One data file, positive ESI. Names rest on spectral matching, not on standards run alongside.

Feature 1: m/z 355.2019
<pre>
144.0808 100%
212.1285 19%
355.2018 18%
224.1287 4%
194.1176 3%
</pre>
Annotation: [M+H]+ of Yohimbine (C21H26N2O3); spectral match. COC(=O)C1C(O)CCC2CN3CCc4c([nH]c5ccccc45)C3CC21. It comes off at 4.4 min.
Fragment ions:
- 355.2018: precursor
- 224.1287: C12H18NO3+
- 212.1285: C11H18NO3+
- 194.1176: C11H16NO2+
- 144.0808: C10H10N+

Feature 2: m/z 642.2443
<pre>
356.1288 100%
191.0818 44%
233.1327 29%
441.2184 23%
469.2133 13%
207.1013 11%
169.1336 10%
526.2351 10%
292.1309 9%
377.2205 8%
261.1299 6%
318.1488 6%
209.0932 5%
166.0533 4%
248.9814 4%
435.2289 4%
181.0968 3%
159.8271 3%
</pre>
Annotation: Not annotated. It comes off at 4.3 min.

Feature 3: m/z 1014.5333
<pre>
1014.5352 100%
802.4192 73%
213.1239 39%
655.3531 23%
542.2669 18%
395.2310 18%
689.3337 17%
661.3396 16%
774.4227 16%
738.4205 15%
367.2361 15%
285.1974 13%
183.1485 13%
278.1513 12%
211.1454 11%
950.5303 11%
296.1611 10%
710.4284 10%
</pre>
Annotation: No confident match or formula. It comes off at 5.0 min.

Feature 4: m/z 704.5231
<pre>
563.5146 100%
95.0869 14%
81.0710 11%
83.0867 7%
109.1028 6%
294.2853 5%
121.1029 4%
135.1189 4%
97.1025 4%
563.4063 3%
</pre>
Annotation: Composition C38H75NO8P+; not identified further. Class: Glycerophospholipids. It comes off at 4.3 min.
Fragment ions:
- 563.5146: C33H72O4P+

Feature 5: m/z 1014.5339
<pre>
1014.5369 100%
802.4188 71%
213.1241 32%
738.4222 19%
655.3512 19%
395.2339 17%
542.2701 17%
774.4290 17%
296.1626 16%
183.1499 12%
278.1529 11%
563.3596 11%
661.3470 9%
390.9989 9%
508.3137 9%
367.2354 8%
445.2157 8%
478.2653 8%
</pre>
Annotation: No annotation. It comes off at 4.9 min.

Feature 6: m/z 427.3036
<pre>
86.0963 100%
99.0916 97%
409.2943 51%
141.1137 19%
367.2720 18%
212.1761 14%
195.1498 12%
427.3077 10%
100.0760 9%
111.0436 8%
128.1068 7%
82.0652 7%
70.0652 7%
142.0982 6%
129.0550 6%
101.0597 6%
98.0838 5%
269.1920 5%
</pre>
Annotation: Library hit: leupeptin; C20H38N6O4; [M+H]+; CC(=O)NC(CC(C)C)C(=O)NC(CC(C)C)C(=O)NC(C=O)CCCN=C(N)N. Stereochemistry is not determined. It comes off at 4.9 min.
Fragment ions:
- 427.3077: precursor
- 212.1761: C11H22N3O+
- 195.1498: C11H19N2O+
- 142.0982: C6H12N3O+
- 141.1137: C6H13N4+
- 128.1068: C7H14NO+
- 100.0760: C5H10NO+
- 99.0916: C5H11N2+
- 86.0963: C5H12N+
- 82.0652: C5H8N+

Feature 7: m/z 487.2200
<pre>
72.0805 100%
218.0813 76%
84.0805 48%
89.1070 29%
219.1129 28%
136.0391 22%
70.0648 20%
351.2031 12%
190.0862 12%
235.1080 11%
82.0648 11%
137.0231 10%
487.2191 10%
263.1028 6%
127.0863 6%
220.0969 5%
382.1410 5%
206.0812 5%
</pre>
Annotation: C24H31N4O7+; most likely C24H30N4O7 as [M+H]+. No structure assigned. Class: Benzene and substituted derivatives. It comes off at 4.1 min.
Fragment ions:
- 487.2191: precursor
- 351.2031: C17H27N4O4+
- 263.1028: C13H15N2O4+
- 235.1080: C12H15N2O3+
- 220.0969: C12H14NO3+
- 219.1129: C12H15N2O2+
- 218.0813: C12H12NO3+
- 206.0812: C11H12NO3+
- 190.0862: C11H12NO2+
- 137.0231: C7H5O3+
- 136.0391: C7H6NO2+
- 127.0863: C6H11N2O+
- 89.1070: C4H13N2+
- 84.0805: C5H10N+
- 82.0648: C5H8N+
- 72.0805: C4H10N+
- 70.0648: C4H8N+

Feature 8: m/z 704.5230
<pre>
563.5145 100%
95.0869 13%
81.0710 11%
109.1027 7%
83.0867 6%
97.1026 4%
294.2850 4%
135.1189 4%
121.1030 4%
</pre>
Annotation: Composition C38H75NO8P+; not identified further. Class: Glycerophospholipids. It comes off at 4.7 min.
Fragment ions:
- 563.5145: C33H72O4P+

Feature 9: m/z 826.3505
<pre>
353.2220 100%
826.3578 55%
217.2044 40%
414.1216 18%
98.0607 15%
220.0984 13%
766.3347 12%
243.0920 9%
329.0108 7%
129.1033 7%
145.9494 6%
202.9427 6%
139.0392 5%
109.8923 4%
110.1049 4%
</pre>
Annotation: No confident match or formula. It comes off at 4.9 min.

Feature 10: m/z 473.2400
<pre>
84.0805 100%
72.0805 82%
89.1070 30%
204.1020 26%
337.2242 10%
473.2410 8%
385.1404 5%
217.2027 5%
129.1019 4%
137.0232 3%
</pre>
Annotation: C24H33N4O6+; most likely C24H32N4O6 as [M+H]+. No structure assigned. It comes off at 4.9 min.
Fragment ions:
- 473.2410: precursor
- 385.1404: C20H21N2O6+
- 337.2242: C17H29N4O3+
- 217.2027: C10H25N4O+
- 204.1020: C12H14NO2+
- 89.1070: C4H13N2+
- 84.0805: C5H10N+
- 72.0805: C4H10N+
Possible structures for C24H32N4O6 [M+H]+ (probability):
- NCCCCNC(=O)C(CCCCNC(=O)c1ccccc1O)NC(=O)c1cccc(O)c1O (in silico) 0.16
- NCCCCNC(=O)C(CCCCNC(=O)c1cccc(O)c1O)NC(=O)c1ccccc1O (in silico) 0.05
- something else 0.79

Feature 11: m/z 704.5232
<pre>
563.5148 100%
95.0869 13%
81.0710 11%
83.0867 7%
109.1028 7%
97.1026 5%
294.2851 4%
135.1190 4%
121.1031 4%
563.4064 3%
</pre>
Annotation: Composition C38H75NO8P+; not identified further. It comes off at 4.5 min.
Fragment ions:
- 563.5148: C33H72O4P+

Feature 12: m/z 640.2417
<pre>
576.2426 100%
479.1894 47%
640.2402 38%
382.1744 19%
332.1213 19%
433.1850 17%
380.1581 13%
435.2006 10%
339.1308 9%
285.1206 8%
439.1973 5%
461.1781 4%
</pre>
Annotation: C29H39N5NaO8S+; most likely C29H39N5O8S as [M+Na]+. No structure assigned. It comes off at 4.4 min.
Fragment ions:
- 640.2402: precursor
- 576.2426: C28H35N5NaO7+
- 285.1206: C14H18N2NaO3+

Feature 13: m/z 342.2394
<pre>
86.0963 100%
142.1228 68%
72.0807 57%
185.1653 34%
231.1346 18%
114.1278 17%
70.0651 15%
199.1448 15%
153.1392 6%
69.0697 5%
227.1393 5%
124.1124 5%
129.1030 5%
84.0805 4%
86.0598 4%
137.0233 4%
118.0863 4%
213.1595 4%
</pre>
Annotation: Composition C17H32N3O4+; not identified further. It comes off at 4.1 min.
Fragment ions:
- 231.1346: C10H19N2O4+
- 227.1393: C11H19N2O3+
- 199.1448: C10H19N2O2+
- 185.1653: C10H21N2O+
- 153.1392: C9H17N2+
- 142.1228: C8H16NO+
- 129.1030: C6H13N2O+
- 124.1124: C8H14N+
- 114.1278: C7H16N+
- 86.0963: C5H12N+
- 84.0805: C5H10N+
- 72.0807: C4H10N+
- 70.0651: C4H8N+
- 69.0697: C5H9+

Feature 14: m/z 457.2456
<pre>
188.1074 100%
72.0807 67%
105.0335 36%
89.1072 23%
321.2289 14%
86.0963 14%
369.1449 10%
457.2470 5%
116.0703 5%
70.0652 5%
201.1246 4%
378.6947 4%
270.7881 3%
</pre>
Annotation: C24H33N4O5+; most likely C24H32N4O5 as [M+H]+. No structure assigned. Class: Benzene and substituted derivatives. It comes off at 4.4 min.
Fragment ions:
- 457.2470: precursor
- 369.1449: C20H21N2O5+
- 321.2289: C17H29N4O2+
- 188.1074: C12H14NO+
- 116.0703: C5H10NO2+
- 105.0335: C7H5O+
- 89.1072: C4H13N2+
- 86.0963: C5H12N+
- 72.0807: C4H10N+
- 70.0652: C4H8N+
Possible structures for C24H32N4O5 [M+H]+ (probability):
- NCCCCNC(=O)C(CCCCNC(=O)c1ccccc1)NC(=O)c1cccc(O)c1O (in silico) 0.16
- something else 0.84

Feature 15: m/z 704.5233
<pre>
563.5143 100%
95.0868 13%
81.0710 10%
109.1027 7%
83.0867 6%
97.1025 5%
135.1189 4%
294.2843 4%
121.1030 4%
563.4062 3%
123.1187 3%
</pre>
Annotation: Composition C38H75NO8P+; not identified further. Class: Glycerophospholipids. It comes off at 4.3 min.
Fragment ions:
- 563.5143: C33H72O4P+

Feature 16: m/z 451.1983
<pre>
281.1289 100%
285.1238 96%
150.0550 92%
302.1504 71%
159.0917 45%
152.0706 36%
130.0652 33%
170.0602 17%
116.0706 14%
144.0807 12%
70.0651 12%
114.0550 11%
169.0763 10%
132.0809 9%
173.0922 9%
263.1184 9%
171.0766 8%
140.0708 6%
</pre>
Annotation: C24H27N4O5+; most likely C24H26N4O5 as [M+H]+. No structure assigned. It comes off at 4.5 min.
Fragment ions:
- 302.1504: C16H20N3O3+
- 285.1238: C16H17N2O3+
- 281.1289: C17H17N2O2+
- 263.1184: C17H15N2O+
- 173.0922: C7H13N2O3+
- 171.0766: C7H11N2O3+
- 170.0602: C11H8NO+
- 169.0763: C11H9N2+
- 159.0917: C10H11N2+
- 152.0706: C8H10NO2+
- 150.0550: C8H8NO2+
- 144.0807: C10H10N+
- 140.0708: C7H10NO2+
- 132.0809: C9H10N+
- 130.0652: C9H8N+
- 116.0706: C5H10NO2+
- 114.0550: C5H8NO2+
- 70.0651: C4H8N+

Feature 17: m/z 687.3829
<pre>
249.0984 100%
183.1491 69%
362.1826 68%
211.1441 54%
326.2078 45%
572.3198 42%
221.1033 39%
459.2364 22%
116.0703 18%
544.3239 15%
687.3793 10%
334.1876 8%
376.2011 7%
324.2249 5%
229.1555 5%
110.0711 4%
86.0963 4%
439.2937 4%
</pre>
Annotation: C33H51N8O8+; most likely C33H50N8O8 as [M+H]+. No structure assigned. It comes off at 4.9 min.
Fragment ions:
- 687.3793: precursor
- 544.3239: C27H42N7O5+
- 376.2011: C23H26N3O2+
- 362.1826: C17H24N5O4+
- 334.1876: C16H24N5O3+
- 324.2249: C12H30N5O5+
- 249.0984: C11H13N4O3+
- 229.1555: C11H21N2O3+
- 221.1033: C10H13N4O2+
- 211.1441: C11H19N2O2+
- 183.1491: C10H19N2O+
- 116.0703: C5H10NO2+
- 110.0711: C5H8N3+
Possible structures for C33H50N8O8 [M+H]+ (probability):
- CC(C)CC(NC(=O)C1CCCN1C(=O)C(CC(C)C)NC(=O)C(Cc1cnc[nH]1)NC(=O)C1CCC(=O)N1)C(=O)N1CCCC1C(=O)O (in silico) 0.07
- CCC(C)C(NC(=O)C1CCCN1C(=O)C(CC(C)C)NC(=O)C(Cc1cnc[nH]1)NC(=O)C1CCC(=O)N1)C(=O)N1CCCC1C(=O)O (in silico) 0.05
- something else 0.88

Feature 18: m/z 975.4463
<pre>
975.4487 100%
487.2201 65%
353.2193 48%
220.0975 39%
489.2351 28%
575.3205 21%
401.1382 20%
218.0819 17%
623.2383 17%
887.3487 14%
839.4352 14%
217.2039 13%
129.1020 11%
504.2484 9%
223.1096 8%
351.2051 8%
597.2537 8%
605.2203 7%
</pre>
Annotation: Not annotated. It comes off at 4.1 min.

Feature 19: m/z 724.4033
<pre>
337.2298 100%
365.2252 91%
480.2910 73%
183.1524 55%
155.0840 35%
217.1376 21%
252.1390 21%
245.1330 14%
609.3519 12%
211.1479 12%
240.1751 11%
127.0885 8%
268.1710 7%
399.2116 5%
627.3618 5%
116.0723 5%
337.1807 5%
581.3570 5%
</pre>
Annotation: Not annotated. It comes off at 5.1 min.

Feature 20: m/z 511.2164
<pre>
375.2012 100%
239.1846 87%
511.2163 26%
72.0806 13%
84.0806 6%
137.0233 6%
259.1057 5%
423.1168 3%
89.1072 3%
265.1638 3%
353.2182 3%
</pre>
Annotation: C24H32N4NaO7+; most likely C24H32N4O7 as [M+Na]+. No structure assigned. It comes off at 4.1 min.
Fragment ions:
- 511.2163: precursor
- 375.2012: C17H28N4NaO4+
- 259.1057: C12H16N2NaO3+
- 239.1846: C10H24N4NaO+
- 137.0233: C7H5O3+
- 84.0806: C5H10N+
- 72.0806: C4H10N+
Possible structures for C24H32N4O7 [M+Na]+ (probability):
- Cepaciachelin, NCCCCNC(=O)C(CCCCNC(=O)c1cccc(O)c1O)NC(=O)c1cccc(O)c1O 0.43
- something else 0.57

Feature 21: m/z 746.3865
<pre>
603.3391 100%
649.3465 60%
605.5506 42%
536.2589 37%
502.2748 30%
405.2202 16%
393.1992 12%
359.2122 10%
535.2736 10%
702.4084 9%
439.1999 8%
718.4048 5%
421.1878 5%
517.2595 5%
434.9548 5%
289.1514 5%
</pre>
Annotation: Unassigned. It comes off at 5.1 min.

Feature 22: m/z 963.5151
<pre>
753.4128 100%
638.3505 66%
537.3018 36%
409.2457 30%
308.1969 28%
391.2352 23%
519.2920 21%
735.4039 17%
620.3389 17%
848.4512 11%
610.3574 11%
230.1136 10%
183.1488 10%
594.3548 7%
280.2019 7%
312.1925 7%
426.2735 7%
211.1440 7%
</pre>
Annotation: No annotation. It comes off at 5.1 min.

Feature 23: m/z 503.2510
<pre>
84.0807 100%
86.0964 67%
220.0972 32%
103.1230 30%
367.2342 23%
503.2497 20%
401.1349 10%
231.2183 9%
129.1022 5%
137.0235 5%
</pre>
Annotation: C25H35N4O7+; most likely C25H34N4O7 as [M+H]+. No structure assigned. It comes off at 4.3 min.
Fragment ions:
- 503.2497: precursor
- 401.1349: C20H21N2O7+
- 367.2342: C18H31N4O4+
- 231.2183: C11H27N4O+
- 220.0972: C12H14NO3+
- 137.0235: C7H5O3+
- 129.1022: C6H13N2O+
- 103.1230: C5H15N2+
- 86.0964: C5H12N+
- 84.0807: C5H10N+
Possible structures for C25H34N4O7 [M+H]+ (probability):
- NCCCCCNC(=O)C(CCCCNC(=O)c1cccc(O)c1O)NC(=O)c1cccc(O)c1O (in silico) 0.12
- CNCCCCNC(=O)C(CCCCNC(=O)c1cccc(O)c1O)NC(=O)c1cccc(O)c1O (in silico) 0.08
- something else 0.80

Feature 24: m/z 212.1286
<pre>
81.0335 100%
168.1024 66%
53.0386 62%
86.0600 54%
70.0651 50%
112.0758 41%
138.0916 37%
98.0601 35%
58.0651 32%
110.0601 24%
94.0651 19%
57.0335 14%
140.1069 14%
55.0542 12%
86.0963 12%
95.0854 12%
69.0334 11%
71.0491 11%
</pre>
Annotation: C11H18NO3+; most likely C11H17NO3 as [M+H]+. No structure assigned. It comes off at 5.1 min.
Fragment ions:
- 168.1024: C9H14NO2+
- 140.1069: C8H14NO+
- 138.0916: C8H12NO+
- 112.0758: C6H10NO+
- 110.0601: C6H8NO+
- 98.0601: C5H8NO+
- 95.0854: C7H11+
- 94.0651: C6H8N+
- 86.0963: C5H12N+
- 86.0600: C4H8NO+
- 81.0335: C5H5O+
- 71.0491: C4H7O+
- 70.0651: C4H8N+
- 69.0334: C4H5O+
- 58.0651: C3H8N+
- 57.0335: C3H5O+
- 55.0542: C4H7+
- 53.0386: C4H5+

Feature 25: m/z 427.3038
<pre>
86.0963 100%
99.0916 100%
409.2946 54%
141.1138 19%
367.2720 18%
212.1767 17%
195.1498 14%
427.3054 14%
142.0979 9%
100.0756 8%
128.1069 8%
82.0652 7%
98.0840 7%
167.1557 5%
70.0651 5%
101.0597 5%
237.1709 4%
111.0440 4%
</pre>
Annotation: C20H38N6O4, seen as [M+H]+. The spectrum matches leupeptin, C(CN=C(N)N)CC(C=O)NC(=O)C(CC(C)C)NC(=O)C(CC(C)C)NC(C)=O (MSI level 2). A positional isomer or stereoisomer could give the same spectrum. It comes off at 4.5 min.
Fragment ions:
- 427.3054: precursor
- 237.1709: C12H21N4O+
- 212.1767: C11H22N3O+
- 195.1498: C11H19N2O+
- 142.0979: C6H12N3O+
- 141.1138: C6H13N4+
- 128.1069: C7H14NO+
- 100.0756: C5H10NO+
- 99.0916: C5H11N2+
- 86.0963: C5H12N+
- 82.0652: C5H8N+

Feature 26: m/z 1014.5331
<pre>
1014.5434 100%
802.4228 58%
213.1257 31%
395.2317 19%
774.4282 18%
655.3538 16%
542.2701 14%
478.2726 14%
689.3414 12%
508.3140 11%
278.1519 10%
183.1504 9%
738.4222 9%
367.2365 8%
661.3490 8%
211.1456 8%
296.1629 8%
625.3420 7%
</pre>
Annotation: Not annotated. It comes off at 5.0 min.

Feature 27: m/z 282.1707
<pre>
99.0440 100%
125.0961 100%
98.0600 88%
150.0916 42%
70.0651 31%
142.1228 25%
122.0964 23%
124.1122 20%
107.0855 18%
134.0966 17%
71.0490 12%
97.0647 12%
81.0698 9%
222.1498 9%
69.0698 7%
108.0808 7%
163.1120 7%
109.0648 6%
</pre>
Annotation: Composition C15H24NO4+; not identified further. It comes off at 5.2 min.
Fragment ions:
- 222.1498: C13H20NO2+
- 163.1120: C11H15O+
- 150.0916: C9H12NO+
- 142.1228: C8H16NO+
- 134.0966: C9H12N+
- 125.0961: C8H13O+
- 124.1122: C8H14N+
- 122.0964: C8H12N+
- 109.0648: C7H9O+
- 108.0808: C7H10N+
- 107.0855: C8H11+
- 99.0440: C5H7O2+
- 98.0600: C5H8NO+
- 97.0647: C6H9O+
- 81.0698: C6H9+
- 71.0490: C4H7O+
- 70.0651: C4H8N+
- 69.0698: C5H9+

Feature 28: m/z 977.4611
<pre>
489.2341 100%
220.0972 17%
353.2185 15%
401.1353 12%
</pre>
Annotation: No annotation. It comes off at 4.1 min.

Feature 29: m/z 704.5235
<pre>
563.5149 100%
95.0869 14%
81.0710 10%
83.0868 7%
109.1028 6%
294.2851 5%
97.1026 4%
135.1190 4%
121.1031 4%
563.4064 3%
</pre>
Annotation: Composition C38H75NO8P+; not identified further. It comes off at 4.6 min.
Fragment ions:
- 563.5149: C33H72O4P+

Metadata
Source: Burkholderia
MS platform: Orbitrap ID-X
Preparation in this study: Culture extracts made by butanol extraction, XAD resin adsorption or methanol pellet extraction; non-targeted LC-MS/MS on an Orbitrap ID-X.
Extract: butanol
Medium: M9
Method: Orbitrap ID-X LC-MS/MS
Study: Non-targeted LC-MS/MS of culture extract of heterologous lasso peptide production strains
